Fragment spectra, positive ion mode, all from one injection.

{"id": "F1", "pepmass": 478.4001, "precursor_charge": "1+", "ions": [[478.4005, 6225, "C28H52N3O3+ precursor"], [410.3378, 9999, "C23H44N3O3+"], [392.3273, 1003, "C23H42N3O2+"], [295.2380, 1835, "C17H31N2O2+"], [294.2064, 3225, "C17H28NO3+"], [266.2115, 740, "C16H28NO2+"], [227.1755, 850, "C12H23N2O2+"], [209.1649, 1487, "C12H21N2O+"], [168.1747, 1932, "C11H22N+"], [149.1325, 837, "C11H17+"]]}
-> Likely formula C28H51N3O3 ([M+H]+, ion C28H52N3O3+). Confidence 0.90. Retention 3053 s.

{"id": "F2", "pepmass": 172.1445, "precursor_charge": "1+", "ions": [[155.1180, 2090, "C8H15N2O+"], [154.1340, 6010, "C8H16N3+"], [129.1028, 580, "C6H13N2O+"], [120.0236, 901], [114.0914, 9999, "C6H12NO+"], [113.1074, 3796, "C6H13N2+"], [86.0600, 659, "C4H8NO+"], [85.1011, 1058, "C6H13+"], [85.0760, 752, "C4H9N2+"], [71.0856, 596, "C5H11+"]]}
-> Likely formula C8H17N3O ([M+H]+, ion C8H18N3O+). Confidence 0.88. Retention 3109 s.

{"id": "F3", "pepmass": 230.1750, "precursor_charge": "1+", "ions": [[212.1646, 9999, "C12H22NO2+"], [173.1200, 1548]]}
-> Likely formula C12H23NO3 ([M+H]+, ion C12H24NO3+). Confidence 0.91. Retention 3147 s.

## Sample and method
Source given for the study: environmental samples
Mass spectrometer: LTQ Orbitrap Velos Pro
Time: day 7
Material: stream water
Health: hydraulic fracturing unimpacted
Microcosm type: biotic
Treatment: DBNPA biocide
Setting: East Elk stream
Dataset: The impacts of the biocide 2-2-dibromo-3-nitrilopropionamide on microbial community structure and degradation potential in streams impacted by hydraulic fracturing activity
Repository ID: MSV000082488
